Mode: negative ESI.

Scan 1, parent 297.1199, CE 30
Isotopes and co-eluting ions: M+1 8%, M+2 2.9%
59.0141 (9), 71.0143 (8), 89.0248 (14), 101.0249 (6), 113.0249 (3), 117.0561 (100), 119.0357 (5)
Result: Ion formula probably C11H21O9-. Confidence 0.70. RT 50 s.
Assigned peaks: 59.0141: C2H3O2-; 71.0143: C3H3O2-; 89.0248: C3H5O3-; 101.0249: C4H5O3-; 117.0561: C5H9O3-; 119.0357: C4H7O4-

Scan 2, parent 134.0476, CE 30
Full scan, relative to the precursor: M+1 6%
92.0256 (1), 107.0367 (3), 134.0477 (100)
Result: [M-H]- of C5H5N5: Adenine, Nc1nc[nH]c2ncnc1-2. Confidence 0.95. RT 52 s.
Assigned peaks: 92.0256: C4H2N3- (CH2N2 lost); 107.0367: C4H3N4- (HCN lost); 134.0477: C5H4N5- precursor
Possible structures for C5H5N5 [M-H]- (probability): Adenine, Nc1nc[nH]c2ncnc1-2, p=95%; none of these, p=5%

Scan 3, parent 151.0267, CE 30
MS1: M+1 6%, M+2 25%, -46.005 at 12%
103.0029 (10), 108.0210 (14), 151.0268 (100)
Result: Ion formula C5H3N4O2-; adduct and structure open. May be an in-source fragment. Confidence 0.98. RT 66 s.
Assigned peaks: 108.0210: C4H2N3O- (HNCO lost); 151.0268: C5H3N4O2- precursor

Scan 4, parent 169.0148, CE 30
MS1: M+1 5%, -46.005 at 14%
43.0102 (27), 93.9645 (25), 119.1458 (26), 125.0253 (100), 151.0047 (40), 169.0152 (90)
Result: Ion formula C7H5O5-; adduct and structure open. Confidence 1.00. RT 67 s.
Assigned peaks: 125.0253: C6H5O3- (CO2 lost); 169.0152: C7H5O5- precursor

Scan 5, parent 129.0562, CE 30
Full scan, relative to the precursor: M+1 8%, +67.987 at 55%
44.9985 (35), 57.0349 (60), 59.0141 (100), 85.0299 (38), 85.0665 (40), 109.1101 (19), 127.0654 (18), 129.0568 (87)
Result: Ion formula C6H9O3-; adduct and structure open. Confidence 1.00. RT 68 s.
Assigned peaks: 44.9985: CHO2- (C5H8O lost); 57.0349: C3H5O- (C3H4O2 lost); 59.0141: C2H3O2- (C4H6O lost); 85.0299: C4H5O2- (C2H4O lost); 85.0665: C5H9O- (CO2 lost); 129.0568: C6H9O3- precursor

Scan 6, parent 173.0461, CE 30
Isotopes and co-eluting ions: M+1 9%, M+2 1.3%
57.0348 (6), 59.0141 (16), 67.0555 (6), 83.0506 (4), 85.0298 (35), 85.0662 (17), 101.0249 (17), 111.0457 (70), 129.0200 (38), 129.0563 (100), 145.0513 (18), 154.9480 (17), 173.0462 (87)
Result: Ion formula C7H9O5-; adduct and structure open. Confidence 1.00. RT 68 s.
Assigned peaks: 57.0348: C3H5O-; 59.0141: C2H3O2-; 67.0555: C5H7-; 83.0506: C5H7O- (C2H2O4 lost); 85.0298: C4H5O2- (C3H4O3 lost); 85.0662: C5H9O- (C2O4 lost); 101.0249: C4H5O3- (C3H4O2 lost); 111.0457: C6H7O2- (CH2O3 lost); 129.0200: C5H5O4- (C2H4O lost); 129.0563: C6H9O3- (CO2 lost); 145.0513: C6H9O4- (CO lost); 173.0462: C7H9O5- precursor

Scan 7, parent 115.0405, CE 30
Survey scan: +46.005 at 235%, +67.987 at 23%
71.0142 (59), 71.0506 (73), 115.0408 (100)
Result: Ion C5H7O3-, likely [M-H]- of C5H8O3; structure open. Confidence 0.98. RT 69 s.
Assigned peaks: 71.0142: C3H3O2- (C2H4O lost); 71.0506: C4H7O- (CO2 lost); 115.0408: C5H7O3- precursor
Possible structures for C5H8O3 [M-H]- (probability): Levulinic acid, CC(=O)CCC(=O)O, p=25%; 3-hydroxycyclobutane-1-carboxylic acid, O=C(O)C1CC(O)C1, p=11%; 5-oxopentanoate, O=CCCCC(=O)O, p=9%; none of these, p=55%

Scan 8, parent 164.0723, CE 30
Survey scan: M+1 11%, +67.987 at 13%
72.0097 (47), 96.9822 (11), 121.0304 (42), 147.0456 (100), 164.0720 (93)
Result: [M-H]- of C9H11NO2: Phenylalanine, NC(Cc1ccccc1)C(=O)O. Confidence 0.94. RT 71 s.
Assigned peaks: 72.0097: C2H2NO2- (C7H8 lost); 121.0304: C7H5O2- (C2H5N lost); 147.0456: C9H7O2- (NH3 lost); 164.0720: C9H10NO2- precursor
Possible structures for C9H11NO2 [M-H]- (probability): Phenylalanine, NC(Cc1ccccc1)C(=O)O, p=94%; none of these, p=6%

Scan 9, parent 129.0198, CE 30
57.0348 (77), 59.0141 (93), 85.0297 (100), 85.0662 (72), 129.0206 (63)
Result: Ion C5H5O4-, likely [M-H]- of C5H6O4; structure open. Confidence 0.98. RT 78 s.
Assigned peaks: 57.0348: C3H5O- (C2O3 lost); 59.0141: C2H3O2- (C3H2O2 lost); 85.0297: C4H5O2- (CO2 lost); 129.0206: C5H5O4- precursor
Possible structures for C5H6O4 [M-H]- (probability): Itaconic acid, C=C(CC(=O)O)C(=O)O, p=19%; Acetylpyruvic acid, CC(=O)CC(=O)C(=O)O, p=9%; 3-hydroxy-3-methyloxolane-2,5-dione, CC1(O)CC(=O)OC1=O, p=4%; O=C1CCC(C(=O)O)O1, p=4%; none of these, p=64%

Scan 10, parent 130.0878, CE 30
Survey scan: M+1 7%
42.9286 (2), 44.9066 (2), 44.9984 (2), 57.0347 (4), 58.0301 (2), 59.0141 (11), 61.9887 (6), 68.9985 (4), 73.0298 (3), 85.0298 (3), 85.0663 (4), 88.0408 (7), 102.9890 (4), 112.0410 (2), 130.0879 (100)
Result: Ion formula C6H12NO2-; adduct and structure open. Confidence 1.00. RT 101 s.
Assigned peaks: 44.9984: CHO2- (C5H11N lost); 57.0347: C3H5O- (C3H7NO lost); 58.0301: C2H4NO- (C4H8O lost); 59.0141: C2H3O2- (C4H9N lost); 68.9985: C3HO2- (C3H11N lost); 73.0298: C3H5O2- (C3H7N lost); 85.0298: C4H5O2- (C2H7N lost); 85.0663: C5H9O- (CH3NO lost); 88.0408: C3H6NO2- (C3H6 lost); 130.0879: C6H12NO2- precursor

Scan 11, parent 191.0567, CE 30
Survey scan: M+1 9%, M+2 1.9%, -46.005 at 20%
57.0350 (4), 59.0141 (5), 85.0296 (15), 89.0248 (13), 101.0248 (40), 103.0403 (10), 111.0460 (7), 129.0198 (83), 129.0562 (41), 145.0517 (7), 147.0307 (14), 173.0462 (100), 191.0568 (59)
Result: Ion formula C7H11O6-; adduct and structure open. Confidence 1.00. RT 103 s.
Assigned peaks: 57.0350: C3H5O-; 59.0141: C2H3O2-; 85.0296: C4H5O2-; 89.0248: C3H5O3-; 101.0248: C4H5O3- (C3H6O3 lost); 103.0403: C4H7O3- (C3H4O3 lost); 111.0460: C6H7O2- (CH4O4 lost); 129.0198: C5H5O4- (C2H6O2 lost); 129.0562: C6H9O3- (CH2O3 lost); 145.0517: C6H9O4- (CH2O2 lost); 147.0307: C5H7O5- (C2H4O lost); 173.0462: C7H9O5- (H2O lost); 191.0568: C7H11O6- precursor

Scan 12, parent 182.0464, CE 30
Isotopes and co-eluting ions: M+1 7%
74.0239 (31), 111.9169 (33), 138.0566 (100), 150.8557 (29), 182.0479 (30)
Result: Ion C8H8NO4-, likely [M-H]- of C8H9NO4; structure open. Confidence 0.92. RT 105 s.
Assigned peaks: 138.0566: C7H8NO2- (CO2 lost); 182.0479: C8H8NO4- precursor
Possible structures for C8H9NO4 [M-H]- (probability): Dihydroxyphenylglycine, NC(C(=O)O)c1cc(O)cc(O)c1, p=30%; none of these, p=70%

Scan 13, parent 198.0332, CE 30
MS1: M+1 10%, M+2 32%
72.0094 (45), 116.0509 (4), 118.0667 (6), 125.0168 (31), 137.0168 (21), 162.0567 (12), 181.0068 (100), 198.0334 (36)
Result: Ion formula C9H9ClNO2-; adduct and structure open. Class: Carboxylic acids and derivatives. Confidence 1.00. RT 106 s.
Assigned peaks: 72.0094: C2H2NO2-; 116.0509: C8H6N- (CH3ClO2 lost); 118.0667: C8H8N- (CHClO2 lost); 125.0168: C7H6Cl- (C2H3NO2 lost); 137.0168: C8H6Cl- (CH3NO2 lost); 162.0567: C9H8NO2- (HCl lost); 181.0068: C9H6ClO2- (NH3 lost); 198.0334: C9H9ClNO2- precursor

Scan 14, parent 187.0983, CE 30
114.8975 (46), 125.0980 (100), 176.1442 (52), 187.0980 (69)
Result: Ion C9H15O4-, likely [M-H]- of C9H16O4; structure open. Confidence 0.92. RT 120 s.
Assigned peaks: 125.0980: C8H13O- (CH2O3 lost); 187.0980: C9H15O4- precursor
Possible structures for C9H16O4 [M-H]- (probability): Azelaic acid, O=C(O)CCCCCCCC(=O)O, p=41%; none of these, p=59%

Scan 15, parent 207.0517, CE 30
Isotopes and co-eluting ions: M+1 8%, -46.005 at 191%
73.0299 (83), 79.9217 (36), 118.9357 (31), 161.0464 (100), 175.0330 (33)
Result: Ion formula C7H11O7-; adduct and structure open. Confidence 1.00. RT 159 s.
Assigned peaks: 73.0299: C3H5O2-; 161.0464: C6H9O5- (CH2O2 lost)

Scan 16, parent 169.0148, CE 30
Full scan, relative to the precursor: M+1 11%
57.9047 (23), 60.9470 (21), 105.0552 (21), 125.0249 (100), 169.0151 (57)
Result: Ion C7H5O5-, likely [M-H]- of C7H6O5; structure open. Confidence 0.93. RT 161 s.
Assigned peaks: 125.0249: C6H5O3- (CO2 lost); 169.0151: C7H5O5- precursor
Possible structures for C7H6O5 [M-H]- (probability): Phloroglucinol carboxylic acid, O=C(O)c1c(O)cc(O)cc1O, p=30%; Gallic acid, O=C(O)c1cc(O)c(O)c(O)c1, p=16%; 2-hydroperoxy-6-hydroxybenzoic acid, O=C(O)c1c(O)cccc1OO, p=5%; none of these, p=49%

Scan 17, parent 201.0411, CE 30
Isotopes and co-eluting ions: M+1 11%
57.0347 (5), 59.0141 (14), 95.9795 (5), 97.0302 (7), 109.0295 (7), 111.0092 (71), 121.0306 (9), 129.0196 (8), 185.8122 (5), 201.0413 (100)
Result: Ion formula C8H9O6-; adduct and structure open. Confidence 1.00. RT 170 s.
Assigned peaks: 57.0347: C3H5O-; 59.0141: C2H3O2-; 97.0302: C5H5O2-; 109.0295: C6H5O2- (C2H4O4 lost); 111.0092: C5H3O3- (C3H6O3 lost); 121.0306: C7H5O2- (CH4O4 lost); 129.0196: C5H5O4- (C3H4O2 lost); 201.0413: C8H9O6- precursor

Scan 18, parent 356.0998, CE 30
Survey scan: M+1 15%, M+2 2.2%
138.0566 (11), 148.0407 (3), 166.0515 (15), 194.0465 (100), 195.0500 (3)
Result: Level 2: HMBOA + O-Hex | C15H19NO9 | [M-H]- | COc1ccc2c(c1)OC(OC1OC(CO)C(O)C(O)C1O)C(=O)N2 Isomers are not excluded. Class: Organooxygen compounds. RT 214 s.
Assigned peaks: 138.0566: C7H8NO2-; 148.0407: C8H6NO2-; 166.0515: C8H8NO3-; 194.0465: C9H8NO4-

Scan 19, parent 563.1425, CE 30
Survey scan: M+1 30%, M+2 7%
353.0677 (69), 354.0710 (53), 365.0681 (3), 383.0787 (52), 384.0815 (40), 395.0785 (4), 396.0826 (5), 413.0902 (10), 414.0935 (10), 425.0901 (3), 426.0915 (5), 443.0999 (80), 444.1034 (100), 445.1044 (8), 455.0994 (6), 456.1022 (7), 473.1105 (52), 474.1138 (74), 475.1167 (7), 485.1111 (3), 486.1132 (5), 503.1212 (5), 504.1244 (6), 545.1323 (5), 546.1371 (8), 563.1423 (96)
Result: [M-H]- of Isoschaftoside (C26H28O14); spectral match. O=c1cc(-c2ccc(O)cc2)oc2c(C3OC(CO)C(O)C(O)C3O)c(O)c(C3OCC(O)C(O)C3O)c(O)c12. Compound class: Flavonoids. RT 216 s.
Assigned peaks: 353.0677: C19H13O7-; 365.0681: C20H13O7-; 383.0787: C20H15O8-; 395.0785: C21H15O8-; 413.0902: C21H17O9-; 425.0901: C22H17O9-; 443.0999: C22H19O10-; 455.0994: C23H19O10-; 473.1105: C23H21O11- (C3H6O3 lost); 485.1111: C24H21O11- (C2H6O3 lost); 503.1212: C24H23O12- (C2H4O2 lost); 545.1323: C26H25O13- (H2O lost); 563.1423: C26H27O14- precursor

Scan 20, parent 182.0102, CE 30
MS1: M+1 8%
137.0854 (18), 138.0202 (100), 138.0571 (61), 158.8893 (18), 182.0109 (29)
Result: Ion C7H4NO5-, likely [M-H]- of C7H5NO5; structure open. Confidence 0.97. RT 228 s.
Assigned peaks: 138.0202: C6H4NO3- (CO2 lost); 182.0109: C7H4NO5- precursor
Possible structures for C7H5NO5 [M-H]- (probability): 4-hydroxy-3-nitrobenzoic acid, O=C(O)c1ccc(O)c([N+](=O)[O-])c1, p=34%; 5-Nitrosalicylic acid, O=C(O)c1cc([N+](=O)[O-])ccc1O, p=11%; 1-(2,5-dioxopyrrol-1-yl)ethenyl hydrogen carbonate, C=C(OC(=O)O)N1C(=O)C=CC1=O, p=3%; 2-hydroxy-3-nitrobenzoic acid, O=C(O)c1cccc([N+](=O)[O-])c1O, p=3%; none of these, p=49%

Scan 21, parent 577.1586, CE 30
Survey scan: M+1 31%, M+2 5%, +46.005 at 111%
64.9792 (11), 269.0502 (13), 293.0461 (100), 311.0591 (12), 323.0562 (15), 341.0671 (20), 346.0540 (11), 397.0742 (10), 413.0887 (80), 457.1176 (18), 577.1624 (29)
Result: [M-H]-, C27H30O14, CC1OC(OC2C(c3c(O)cc(O)c4c(=O)cc(-c5ccc(O)cc5)oc34)OC(CO)C(O)C2O)C(O)C(O)C1O, Vitexin-2''-O-rhamnoside [level 2] Ambiguous: CC1OC(Oc2ccccc2-c2cc(=O)c3c(O)cc(O)c(C4OC(CO)C(O)C(O)C4O)c3o2)C(O)C(O)C1O fits too. Belongs to Flavonoids. RT 229 s.
Assigned peaks: 293.0461: C17H9O5-; 323.0562: C18H11O6-; 341.0671: C18H13O7-; 413.0887: C21H17O9-; 457.1176: C23H21O10-; 577.1624: C27H29O14- precursor

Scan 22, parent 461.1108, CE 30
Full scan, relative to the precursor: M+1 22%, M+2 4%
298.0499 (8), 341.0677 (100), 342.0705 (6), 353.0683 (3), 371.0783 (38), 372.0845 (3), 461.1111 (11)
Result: Ion C22H21O11-, likely [M-H]- of C22H22O11; structure open. Class: Flavonoids. Confidence 1.00. RT 237 s.
Assigned peaks: 341.0677: C18H13O7-; 371.0783: C19H15O8- (C3H6O3 lost); 461.1111: C22H21O11- precursor
Possible structures for C22H22O11 [M-H]- (probability): Isoscoparin, COc1cc(-c2cc(=O)c3c(O)c(C4OC(CO)C(O)C(O)C4O)c(O)cc3o2)ccc1O, p=7%; Scoparin, COc1cc(-c2cc(=O)c3c(O)cc(O)c(C4OC(CO)C(O)C(O)C4O)c3o2)ccc1O, p=3%; none of these, p=90%

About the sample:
Acquired on: Thermo Orbitrap Exploris 120
Sample: strain: isolate DR1; method: negative ion mode; treatment: thermophilic isolate inoculated, 55 C for 48 hours; material: sterilized milk culture; group: thermophile; chromatography: Reversed phase; ACQUITY UPLC HSS T3 (150 x 2.1mm,1.8um)
Project: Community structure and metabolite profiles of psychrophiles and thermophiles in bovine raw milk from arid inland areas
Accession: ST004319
